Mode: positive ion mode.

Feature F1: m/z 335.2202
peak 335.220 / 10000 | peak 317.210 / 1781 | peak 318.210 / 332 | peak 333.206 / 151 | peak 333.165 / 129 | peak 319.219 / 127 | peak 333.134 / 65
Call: Likely formula C20H30O4 ([M+H]+, ion C20H31O4+). Confidence 0.92. tR 3.6 min.

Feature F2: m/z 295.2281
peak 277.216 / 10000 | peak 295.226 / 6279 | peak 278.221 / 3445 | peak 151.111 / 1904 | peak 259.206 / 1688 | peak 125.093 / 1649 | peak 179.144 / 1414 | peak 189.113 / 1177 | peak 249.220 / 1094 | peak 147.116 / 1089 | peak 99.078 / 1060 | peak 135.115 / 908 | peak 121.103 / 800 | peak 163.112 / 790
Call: Fragments: 277.216 C18H29O2+, 151.111 C10H15O+. Ion formula C18H31O3+; adduct and structure open. Class: Fatty Acyls. Confidence 1.00. tR 3.4 min.

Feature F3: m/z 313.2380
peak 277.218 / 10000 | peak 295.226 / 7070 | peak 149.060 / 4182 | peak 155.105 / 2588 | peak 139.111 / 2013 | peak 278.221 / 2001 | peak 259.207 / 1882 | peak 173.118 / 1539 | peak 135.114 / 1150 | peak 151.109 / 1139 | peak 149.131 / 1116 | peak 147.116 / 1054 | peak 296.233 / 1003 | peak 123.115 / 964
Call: Fragments: 295.226 C18H31O3+, 277.218 C18H29O2+. Ion formula C18H33O4+; adduct and structure open. Confidence 1.00. tR 3.4 min.

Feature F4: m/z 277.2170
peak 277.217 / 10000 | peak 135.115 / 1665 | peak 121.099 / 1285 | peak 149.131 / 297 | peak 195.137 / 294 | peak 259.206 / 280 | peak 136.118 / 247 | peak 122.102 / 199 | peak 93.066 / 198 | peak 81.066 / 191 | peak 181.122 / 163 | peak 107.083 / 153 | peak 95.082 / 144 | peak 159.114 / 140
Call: Main product ions: 195.137 C12H19O2+, 149.131 C11H17+, 135.115 C10H15+. Ion formula C18H29O2+; adduct and structure open. Confidence 1.00. tR 3.6 min.

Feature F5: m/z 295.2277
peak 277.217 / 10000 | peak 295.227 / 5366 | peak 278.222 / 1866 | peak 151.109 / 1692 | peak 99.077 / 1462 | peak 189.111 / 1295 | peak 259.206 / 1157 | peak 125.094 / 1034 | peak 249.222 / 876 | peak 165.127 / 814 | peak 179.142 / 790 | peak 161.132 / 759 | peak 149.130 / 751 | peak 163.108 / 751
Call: Fragment formulas: 277.217 C18H29O2+, 259.206 C18H27O+, 249.222 C17H29O+, 165.127 C11H17O+, 151.109 C10H15O+, 125.094 C8H13O+. Ion formula C18H31O3+; adduct and structure open. Confidence 1.00. tR 3.4 min.

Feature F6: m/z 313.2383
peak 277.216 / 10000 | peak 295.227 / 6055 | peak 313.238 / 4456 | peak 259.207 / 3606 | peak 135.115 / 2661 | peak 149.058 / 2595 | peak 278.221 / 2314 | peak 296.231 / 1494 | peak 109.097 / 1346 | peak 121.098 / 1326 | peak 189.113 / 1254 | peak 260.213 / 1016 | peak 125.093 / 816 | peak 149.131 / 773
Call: Fragments: 295.227 C18H31O3+, 277.216 C18H29O2+, 259.207 C18H27O+. Ion formula C18H33O4+; adduct and structure open. Confidence 1.00. tR 3.8 min.

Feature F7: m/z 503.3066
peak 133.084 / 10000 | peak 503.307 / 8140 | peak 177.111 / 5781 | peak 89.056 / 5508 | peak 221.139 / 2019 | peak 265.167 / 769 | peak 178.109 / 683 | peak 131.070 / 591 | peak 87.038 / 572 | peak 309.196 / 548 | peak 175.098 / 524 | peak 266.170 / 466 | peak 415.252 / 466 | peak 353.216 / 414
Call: Assigned ions: 221.139 C10H21O5+, 177.111 C8H17O4+, 133.084 C6H13O3+. Best structure, with high confidence: undecaethylene glycol, OCCOCCOCCOCCOCCOCCOCCOCCOCCOCCOCCO (C22H46O12, [M+H]+). Class: Organooxygen compounds. Confidence 0.93. tR 2.6 min.
Ranked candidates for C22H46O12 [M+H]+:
- 0.93 undecaethylene glycol, OCCOCCOCCOCCOCCOCCOCCOCCOCCOCCOCCO
- 0.07 other

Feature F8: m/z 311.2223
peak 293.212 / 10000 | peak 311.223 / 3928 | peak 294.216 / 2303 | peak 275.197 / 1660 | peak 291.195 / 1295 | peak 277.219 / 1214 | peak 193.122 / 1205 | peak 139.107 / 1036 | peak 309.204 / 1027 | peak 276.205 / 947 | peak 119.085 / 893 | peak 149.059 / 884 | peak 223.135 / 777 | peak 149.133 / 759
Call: Peaks explained: 293.212 C18H29O3+, 275.197 C18H27O2+. Ion formula C18H31O4+; adduct and structure open. Confidence 0.90. tR 3.5 min.

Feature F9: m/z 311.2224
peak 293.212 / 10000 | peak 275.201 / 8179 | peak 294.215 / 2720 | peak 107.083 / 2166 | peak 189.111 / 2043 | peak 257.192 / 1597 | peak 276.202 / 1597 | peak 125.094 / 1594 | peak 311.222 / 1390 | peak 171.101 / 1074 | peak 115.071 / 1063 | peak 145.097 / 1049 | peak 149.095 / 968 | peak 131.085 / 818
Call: Assigned ions: 293.212 C18H29O3+, 275.201 C18H27O2+. Ion formula C18H31O4+; adduct and structure open. Confidence 0.98. tR 3.7 min.

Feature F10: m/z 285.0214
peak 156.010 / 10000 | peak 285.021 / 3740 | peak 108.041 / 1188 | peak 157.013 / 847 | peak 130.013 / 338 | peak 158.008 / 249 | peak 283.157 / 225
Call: Ion formula C10H10ClN4O2S+; adduct and structure open. Class: Benzene and substituted derivatives. Possibly formed in the source. Confidence 1.00. tR 2.6 min.

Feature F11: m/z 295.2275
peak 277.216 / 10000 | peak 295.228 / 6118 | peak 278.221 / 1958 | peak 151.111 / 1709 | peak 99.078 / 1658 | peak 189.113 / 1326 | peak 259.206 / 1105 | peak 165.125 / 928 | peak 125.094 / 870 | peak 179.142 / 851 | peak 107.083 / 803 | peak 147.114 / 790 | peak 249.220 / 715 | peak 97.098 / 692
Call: Ion formula C18H31O3+; adduct and structure open. Confidence 1.00. tR 3.4 min.

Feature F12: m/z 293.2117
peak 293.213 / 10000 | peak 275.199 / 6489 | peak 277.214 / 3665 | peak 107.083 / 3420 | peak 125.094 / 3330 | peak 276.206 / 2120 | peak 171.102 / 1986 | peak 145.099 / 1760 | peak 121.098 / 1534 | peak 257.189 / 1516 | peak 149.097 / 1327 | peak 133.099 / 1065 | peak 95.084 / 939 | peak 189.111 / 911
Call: Fragments: 275.199 C18H27O2+, 125.094 C8H13O+. Ion formula C18H29O3+; adduct and structure open. Confidence 0.97. tR 3.7 min.

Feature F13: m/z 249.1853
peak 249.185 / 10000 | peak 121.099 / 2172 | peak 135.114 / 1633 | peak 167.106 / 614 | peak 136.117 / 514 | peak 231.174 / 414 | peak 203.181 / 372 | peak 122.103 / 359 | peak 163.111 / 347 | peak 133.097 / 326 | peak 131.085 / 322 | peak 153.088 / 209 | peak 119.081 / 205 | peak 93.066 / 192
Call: Ion formula C16H25O2+; adduct and structure open. Confidence 0.97. tR 3.3 min.
Ranked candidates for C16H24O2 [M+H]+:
- 0.08 C=CC(=C)CCC(CC=C(C)CC(=O)O)=C(C)C
- 0.06 3,7-dimethyl-11-methylidenetrideca-3,7,12-trienoic acid, C=CC(=C)CCC=C(C)CCC=C(C)CC(=O)O
- 0.86 other

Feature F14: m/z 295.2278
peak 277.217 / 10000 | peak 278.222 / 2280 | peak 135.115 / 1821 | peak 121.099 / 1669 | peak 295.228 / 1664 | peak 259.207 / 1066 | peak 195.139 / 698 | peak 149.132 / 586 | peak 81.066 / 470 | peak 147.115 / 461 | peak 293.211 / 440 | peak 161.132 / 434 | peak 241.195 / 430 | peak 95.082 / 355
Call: Peaks explained: 277.217 C18H29O2+, 259.207 C18H27O+, 135.115 C10H15+, 121.099 C9H13+. Ion formula C18H31O3+; adduct and structure open. Confidence 1.00. tR 3.6 min.

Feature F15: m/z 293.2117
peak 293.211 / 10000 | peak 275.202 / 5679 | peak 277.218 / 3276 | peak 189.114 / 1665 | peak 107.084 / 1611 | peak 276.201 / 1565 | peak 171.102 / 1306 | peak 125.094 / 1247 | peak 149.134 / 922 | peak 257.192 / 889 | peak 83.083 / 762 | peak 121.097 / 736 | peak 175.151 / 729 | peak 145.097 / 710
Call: Assigned ions: 275.202 C18H27O2+, 171.102 C9H15O3+, 125.094 C8H13O+, 107.084 C8H11+. Ion formula C18H29O3+; adduct and structure open. Confidence 0.98. tR 3.7 min.

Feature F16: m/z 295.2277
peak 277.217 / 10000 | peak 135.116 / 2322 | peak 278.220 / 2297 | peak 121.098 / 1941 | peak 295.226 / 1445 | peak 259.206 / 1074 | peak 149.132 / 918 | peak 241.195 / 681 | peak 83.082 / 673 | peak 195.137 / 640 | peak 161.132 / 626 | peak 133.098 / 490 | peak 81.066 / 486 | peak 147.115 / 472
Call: Fragment formulas: 277.217 C18H29O2+, 135.116 C10H15+. Ion formula C18H31O3+; adduct and structure open. Confidence 1.00. tR 3.6 min.

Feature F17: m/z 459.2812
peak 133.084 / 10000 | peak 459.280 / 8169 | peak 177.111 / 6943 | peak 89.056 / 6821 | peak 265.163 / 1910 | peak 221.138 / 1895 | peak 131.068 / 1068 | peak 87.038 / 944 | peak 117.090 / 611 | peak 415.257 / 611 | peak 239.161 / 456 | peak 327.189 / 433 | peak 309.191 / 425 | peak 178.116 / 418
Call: Fragment formulas: 265.163 C12H25O6+, 177.111 C8H17O4+, 133.084 C6H13O3+. Best structure, with high confidence: decaethylene glycol, OCCOCCOCCOCCOCCOCCOCCOCCOCCOCCO (C20H42O11, [M+H]+). Class: Organooxygen compounds. Confidence 0.91. tR 2.5 min.
Ranked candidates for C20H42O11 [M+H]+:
- 0.91 decaethylene glycol, OCCOCCOCCOCCOCCOCCOCCOCCOCCOCCO
- 0.09 other

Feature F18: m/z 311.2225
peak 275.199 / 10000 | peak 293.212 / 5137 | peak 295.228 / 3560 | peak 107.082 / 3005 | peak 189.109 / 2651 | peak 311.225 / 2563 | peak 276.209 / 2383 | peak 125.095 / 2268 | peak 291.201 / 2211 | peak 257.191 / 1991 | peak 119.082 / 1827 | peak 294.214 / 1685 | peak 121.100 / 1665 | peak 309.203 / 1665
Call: Main product ions: 293.212 C18H29O3+, 275.199 C18H27O2+, 189.109 C9H17O4+, 125.095 C8H13O+. Ion formula C18H31O4+; adduct and structure open. Confidence 0.95. tR 3.6 min.

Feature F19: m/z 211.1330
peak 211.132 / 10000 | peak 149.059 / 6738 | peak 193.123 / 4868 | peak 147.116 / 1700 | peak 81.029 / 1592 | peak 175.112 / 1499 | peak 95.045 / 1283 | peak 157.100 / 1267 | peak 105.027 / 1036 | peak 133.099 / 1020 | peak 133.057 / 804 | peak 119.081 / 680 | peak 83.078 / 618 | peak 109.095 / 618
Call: Main product ions: 193.123 C12H17O2+, 175.112 C12H15O+, 157.100 C12H13+, 149.059 C9H9O2+, 147.116 C11H15+, 133.099 C10H13+. Ion formula C12H19O3+; adduct and structure open. Confidence 0.97. tR 3.6 min.

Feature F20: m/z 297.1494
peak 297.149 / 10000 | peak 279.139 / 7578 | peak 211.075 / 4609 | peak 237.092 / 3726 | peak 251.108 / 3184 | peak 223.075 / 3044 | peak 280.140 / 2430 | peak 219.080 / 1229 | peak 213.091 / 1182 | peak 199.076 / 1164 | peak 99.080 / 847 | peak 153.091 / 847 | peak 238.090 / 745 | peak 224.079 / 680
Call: Peaks explained: 279.139 C19H19O2+, 251.108 C17H15O2+, 237.092 C16H13O2+, 223.075 C15H11O2+, 219.080 C16H11O+, 211.075 C14H11O2+. Ion formula C19H21O3+; adduct and structure open. Confidence 1.00. tR 2.9 min.

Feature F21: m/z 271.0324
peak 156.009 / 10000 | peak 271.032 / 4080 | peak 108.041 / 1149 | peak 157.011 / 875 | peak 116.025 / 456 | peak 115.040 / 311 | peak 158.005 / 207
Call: [M+H]+, C9H10N4O2S2, Cc1nnc(NS(=O)(=O)c2ccc(N)cc2)s1, sulfamethizole [level 2]. Belongs to Benzene and substituted derivatives. tR 2.5 min.

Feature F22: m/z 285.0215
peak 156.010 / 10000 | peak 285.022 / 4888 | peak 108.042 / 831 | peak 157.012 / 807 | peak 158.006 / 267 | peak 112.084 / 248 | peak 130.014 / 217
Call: Ion formula C10H10ClN4O2S+; adduct and structure open. Class: Benzene and substituted derivatives. Possibly formed in the source. Confidence 1.00. tR 2.6 min.

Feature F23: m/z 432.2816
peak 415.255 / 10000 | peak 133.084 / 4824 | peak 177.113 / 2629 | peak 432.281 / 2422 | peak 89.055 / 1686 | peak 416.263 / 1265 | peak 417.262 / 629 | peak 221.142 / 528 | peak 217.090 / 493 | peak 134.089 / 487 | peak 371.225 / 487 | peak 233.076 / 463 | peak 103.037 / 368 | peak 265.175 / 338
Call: Ion formula C18H42NO10+; adduct and structure open. Another ion of the same compound would help confirm this. Confidence 0.92. tR 2.5 min.

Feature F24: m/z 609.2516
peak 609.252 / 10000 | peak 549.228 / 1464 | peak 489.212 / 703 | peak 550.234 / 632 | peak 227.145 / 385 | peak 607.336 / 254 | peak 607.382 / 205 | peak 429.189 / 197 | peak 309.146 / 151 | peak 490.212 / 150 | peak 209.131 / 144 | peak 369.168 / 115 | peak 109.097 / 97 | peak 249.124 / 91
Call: Main product ions: 429.189 C22H30NaO7+, 369.168 C20H26NaO5+. Likely formula C28H42O13 ([M+Na]+, ion C28H42NaO13+). Confidence 0.92. tR 3.7 min.

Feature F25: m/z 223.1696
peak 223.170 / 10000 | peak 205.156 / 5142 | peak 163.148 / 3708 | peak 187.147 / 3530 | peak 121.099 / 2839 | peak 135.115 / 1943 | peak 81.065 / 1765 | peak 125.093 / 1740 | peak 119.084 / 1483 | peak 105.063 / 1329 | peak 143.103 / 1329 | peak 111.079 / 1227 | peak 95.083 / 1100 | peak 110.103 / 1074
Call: Main product ions: 205.156 C14H21O+, 163.148 C12H19+. Ion formula C14H23O2+; adduct and structure open. Confidence 0.99. tR 3.4 min.
Ranked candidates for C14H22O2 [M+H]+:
- 0.25 Rishitin, C=C(C)C1CCC2=C(C1)C(C)C(O)C(O)C2
- 0.13 5-[2-(4-methylcyclohex-3-en-1-yl)propyl]oxolan-2-one, CC1=CCC(C(C)CC2CCC(=O)O2)CC1
- 0.11 5-[(4-propan-2-ylcyclohexen-1-yl)methyl]oxolan-2-one, CC(C)C1CC=C(CC2CCC(=O)O2)CC1
- 0.51 other

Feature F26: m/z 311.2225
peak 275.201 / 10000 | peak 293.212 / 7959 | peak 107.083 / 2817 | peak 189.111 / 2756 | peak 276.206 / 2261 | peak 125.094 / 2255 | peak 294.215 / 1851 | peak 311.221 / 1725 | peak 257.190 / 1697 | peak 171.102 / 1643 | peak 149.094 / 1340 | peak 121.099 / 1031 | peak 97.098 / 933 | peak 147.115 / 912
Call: Main product ions: 293.212 C18H29O3+, 275.201 C18H27O2+, 189.111 C9H17O4+, 125.094 C8H13O+. Ion formula C18H31O4+; adduct and structure open. Class: Fatty Acyls. Confidence 1.00. tR 3.7 min.

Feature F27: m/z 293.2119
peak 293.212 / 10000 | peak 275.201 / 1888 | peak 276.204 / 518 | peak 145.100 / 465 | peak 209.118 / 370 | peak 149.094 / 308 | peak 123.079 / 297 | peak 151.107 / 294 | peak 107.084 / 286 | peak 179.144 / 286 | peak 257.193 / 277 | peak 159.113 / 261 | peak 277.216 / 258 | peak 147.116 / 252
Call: Peaks explained: 275.201 C18H27O2+, 209.118 C12H17O3+, 149.094 C10H13O+, 145.100 C11H13+. Ion formula C18H29O3+; adduct and structure open. Confidence 0.99. tR 3.3 min.

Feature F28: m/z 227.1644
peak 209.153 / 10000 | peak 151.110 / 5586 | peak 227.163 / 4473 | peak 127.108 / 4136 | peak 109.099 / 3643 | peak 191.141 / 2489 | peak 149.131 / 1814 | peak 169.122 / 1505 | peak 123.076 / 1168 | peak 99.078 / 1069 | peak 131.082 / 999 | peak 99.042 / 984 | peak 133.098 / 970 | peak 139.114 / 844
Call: Fragment formulas: 209.153 C13H21O2+, 191.141 C13H19O+, 151.110 C10H15O+, 149.131 C11H17+. Likely formula C13H22O3 ([M+H]+, ion C13H23O3+). Confidence 0.93. tR 2.7 min.

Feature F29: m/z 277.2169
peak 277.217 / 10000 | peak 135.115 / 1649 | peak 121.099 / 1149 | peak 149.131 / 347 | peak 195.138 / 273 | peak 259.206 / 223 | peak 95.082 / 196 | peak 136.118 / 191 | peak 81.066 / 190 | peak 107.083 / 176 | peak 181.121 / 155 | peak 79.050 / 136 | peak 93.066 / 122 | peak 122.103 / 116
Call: Fragments: 149.131 C11H17+, 135.115 C10H15+, 121.099 C9H13+. Ion formula C18H29O2+; adduct and structure open. Confidence 1.00. tR 3.6 min.

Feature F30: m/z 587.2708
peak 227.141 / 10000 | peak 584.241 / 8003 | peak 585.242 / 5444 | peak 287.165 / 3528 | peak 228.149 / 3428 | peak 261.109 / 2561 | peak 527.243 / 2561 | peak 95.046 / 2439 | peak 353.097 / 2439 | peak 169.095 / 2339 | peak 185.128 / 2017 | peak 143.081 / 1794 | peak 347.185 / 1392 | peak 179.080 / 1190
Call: Likely formula C28H42O13 ([M+H]+, ion C28H43O13+). Another ion of the same compound would help confirm this. Confidence 0.90. tR 3.7 min.

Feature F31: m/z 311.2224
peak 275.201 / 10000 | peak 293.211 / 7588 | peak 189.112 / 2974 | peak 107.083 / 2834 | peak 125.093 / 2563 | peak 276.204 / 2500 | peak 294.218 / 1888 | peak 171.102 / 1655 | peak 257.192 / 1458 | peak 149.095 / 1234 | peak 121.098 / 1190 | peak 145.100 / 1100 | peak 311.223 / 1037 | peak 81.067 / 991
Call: Main product ions: 293.211 C18H29O3+, 275.201 C18H27O2+, 189.112 C9H17O4+. Ion formula C18H31O4+; adduct and structure open. Class: Fatty Acyls. Confidence 1.00. tR 3.6 min.

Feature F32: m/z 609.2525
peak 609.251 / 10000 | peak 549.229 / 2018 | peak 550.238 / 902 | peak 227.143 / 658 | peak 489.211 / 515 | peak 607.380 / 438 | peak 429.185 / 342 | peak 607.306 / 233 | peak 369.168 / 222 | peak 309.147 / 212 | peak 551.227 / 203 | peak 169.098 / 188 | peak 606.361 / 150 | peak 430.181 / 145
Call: Fragment formulas: 429.185 C22H30NaO7+, 369.168 C20H26NaO5+, 227.143 C16H19O+. Likely formula C28H42O13 ([M+Na]+, ion C28H42NaO13+). Confidence 0.91. tR 3.7 min.

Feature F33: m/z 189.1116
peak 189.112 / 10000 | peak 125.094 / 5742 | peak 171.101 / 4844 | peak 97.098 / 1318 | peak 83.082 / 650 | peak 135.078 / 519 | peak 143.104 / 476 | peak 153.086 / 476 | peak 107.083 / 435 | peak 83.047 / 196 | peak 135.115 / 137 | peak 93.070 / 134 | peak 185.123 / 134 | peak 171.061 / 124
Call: Losses: H2O (water) to 171.101. C9H16O4, seen as [M+H]+. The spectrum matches Azelaic acid, O=C(O)CCCCCCCC(=O)O (MSI level 2). In shorthand, FA 9:1;O2. Compound class: Fatty Acyls. tR 2.8 min.

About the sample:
Species: Homo sapiens
Instrument: maXis
Clinical group: healthy
Material: skin
Project: DrugMetabolism
